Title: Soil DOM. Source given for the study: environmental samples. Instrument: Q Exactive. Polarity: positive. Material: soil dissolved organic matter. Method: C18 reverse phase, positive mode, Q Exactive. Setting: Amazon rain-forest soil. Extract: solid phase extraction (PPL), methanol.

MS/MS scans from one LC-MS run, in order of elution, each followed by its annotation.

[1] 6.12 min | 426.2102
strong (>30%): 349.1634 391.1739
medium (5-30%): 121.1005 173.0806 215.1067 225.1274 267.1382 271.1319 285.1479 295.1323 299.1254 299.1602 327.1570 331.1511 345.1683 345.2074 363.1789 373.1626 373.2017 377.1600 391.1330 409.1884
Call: Ion C21H32NO8+, likely [M+NH4]+ of C21H28O8; structure open. (p = 0.99).
Peak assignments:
121.1005: C9H13+
173.0806: C8H13O4+
285.1479: C18H21O3+
295.1323: C19H19O3+
299.1254: C18H19O4+
327.1570: C20H23O4+
345.1683: C20H25O5+
349.1634: C19H25O6+
363.1789: C20H27O6+
373.1626: C21H25O6+
391.1739: C21H27O7+

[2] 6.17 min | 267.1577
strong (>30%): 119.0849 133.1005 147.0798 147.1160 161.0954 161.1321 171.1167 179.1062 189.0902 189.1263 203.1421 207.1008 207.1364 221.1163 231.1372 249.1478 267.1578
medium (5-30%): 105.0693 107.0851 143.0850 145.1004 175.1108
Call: Composition C15H23O4+; not identified further. (p = 1.00).
Peak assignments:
105.0693: C8H9+
107.0851: C8H11+
119.0849: C9H11+
133.1005: C10H13+
143.0850: C11H11+
145.1004: C11H13+
147.0798: C10H11O+
147.1160: C11H15+
161.0954: C11H13O+
161.1321: C12H17+
171.1167: C13H15+
175.1108: C12H15O+
179.1062: C11H15O2+
189.0902: C12H13O2+
189.1263: C13H17O+
203.1421: C14H19O+
207.1008: C12H15O3+
207.1364: C13H19O2+
221.1163: C13H17O3+
231.1372: C15H19O2+
249.1478: C15H21O3+
267.1578: precursor

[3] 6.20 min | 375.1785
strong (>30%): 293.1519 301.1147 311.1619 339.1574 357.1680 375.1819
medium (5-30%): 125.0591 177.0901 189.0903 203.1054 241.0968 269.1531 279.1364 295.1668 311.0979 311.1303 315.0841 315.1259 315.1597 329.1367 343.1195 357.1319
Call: Composition C21H27O6+; not identified further. (p = 0.98).
Peak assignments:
125.0591: C7H9O2+
177.0901: C11H13O2+
189.0903: C12H13O2+
203.1054: C13H15O2+
269.1531: C18H21O2+
279.1364: C19H19O2+
293.1519: C20H21O2+
295.1668: C20H23O2+
311.1619: C20H23O3+
329.1367: C19H21O5+
339.1574: C21H23O4+
357.1680: C21H25O5+
375.1819: precursor

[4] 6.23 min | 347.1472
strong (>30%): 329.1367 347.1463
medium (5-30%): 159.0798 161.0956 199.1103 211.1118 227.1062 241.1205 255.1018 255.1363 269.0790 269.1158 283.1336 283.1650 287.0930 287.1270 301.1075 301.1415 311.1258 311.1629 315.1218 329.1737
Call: Ion C19H23O6+, likely [M+H]+ of C19H22O6; structure open. (p = 0.92).
Peak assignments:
159.0798: C11H11O+
161.0956: C11H13O+
199.1103: C14H15O+
227.1062: C15H15O2+
241.1205: C16H17O2+
255.1363: C17H19O2+
269.0790: C16H13O4+
269.1158: C17H17O3+
287.1270: C17H19O4+
301.1415: C18H21O4+
311.1258: C19H19O4+
315.1218: C18H19O5+
329.1367: C19H21O5+
347.1463: precursor

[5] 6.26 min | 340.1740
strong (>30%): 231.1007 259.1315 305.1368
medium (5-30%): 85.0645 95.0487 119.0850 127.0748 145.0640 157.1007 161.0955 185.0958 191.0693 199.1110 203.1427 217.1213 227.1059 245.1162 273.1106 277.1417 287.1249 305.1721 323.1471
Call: Ion C17H26NO6+, likely [M+NH4]+ of C17H22O6; structure open. (p = 0.99).
Peak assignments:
85.0645: C5H9O+
95.0487: C6H7O+
119.0850: C9H11+
127.0748: C7H11O2+
145.0640: C10H9O+
157.1007: C12H13+
161.0955: C11H13O+
185.0958: C13H13O+
191.0693: C11H11O3+
199.1110: C14H15O+
203.1427: C14H19O+
217.1213: C14H17O2+
227.1059: C15H15O2+
231.1007: C14H15O3+
245.1162: C15H17O3+
259.1315: C16H19O3+
273.1106: C16H17O4+
277.1417: C16H21O4+
305.1368: C17H21O5+
323.1471: C17H23O6+

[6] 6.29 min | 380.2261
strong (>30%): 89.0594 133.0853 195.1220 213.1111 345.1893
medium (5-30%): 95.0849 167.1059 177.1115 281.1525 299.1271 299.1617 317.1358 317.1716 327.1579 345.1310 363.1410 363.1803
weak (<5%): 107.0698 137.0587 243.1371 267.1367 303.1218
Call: Ion C17H34NO8+, likely [M+NH4]+ of C17H30O8; structure open. (p = 0.99).
Peak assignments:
89.0594: C4H9O2+
95.0849: C7H11+
107.0698: C4H11O3+
133.0853: C6H13O3+
137.0587: C8H9O2+
167.1059: C10H15O2+
177.1115: C8H17O4+
195.1220: C8H19O5+
345.1893: C17H29O7+

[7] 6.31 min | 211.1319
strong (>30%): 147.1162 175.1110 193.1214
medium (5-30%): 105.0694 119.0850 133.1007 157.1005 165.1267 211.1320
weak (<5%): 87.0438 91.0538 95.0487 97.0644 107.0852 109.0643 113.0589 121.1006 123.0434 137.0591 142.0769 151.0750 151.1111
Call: Composition C12H19O3+; not identified further. (p = 1.00).
Peak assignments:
105.0694: C8H9+
107.0852: C8H11+
119.0850: C9H11+
133.1007: C10H13+
147.1162: C11H15+
151.1111: C10H15O+
157.1005: C12H13+
165.1267: C11H17O+
175.1110: C12H15O+
193.1214: C12H17O2+
211.1320: precursor

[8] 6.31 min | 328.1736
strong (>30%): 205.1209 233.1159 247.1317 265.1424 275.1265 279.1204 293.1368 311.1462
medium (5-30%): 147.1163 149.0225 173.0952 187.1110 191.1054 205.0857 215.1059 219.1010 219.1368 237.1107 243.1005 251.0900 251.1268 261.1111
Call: Ion C16H26NO6+, likely [M+NH4]+ of C16H22O6; structure open. (p = 0.97).
Peak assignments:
147.1163: C11H15+
149.0225: C8H5O3+
173.0952: C12H13O+
187.1110: C13H15O+
191.1054: C12H15O2+
205.1209: C13H17O2+
215.1059: C14H15O2+
219.1010: C13H15O3+
219.1368: C14H19O2+
233.1159: C14H17O3+
237.1107: C13H17O4+
243.1005: C15H15O3+
247.1317: C15H19O3+
251.0900: C13H15O5+
251.1268: C14H19O4+
261.1111: C15H17O4+
265.1424: C15H21O4+
275.1265: C16H19O4+
279.1204: C15H19O5+
293.1368: C16H21O5+
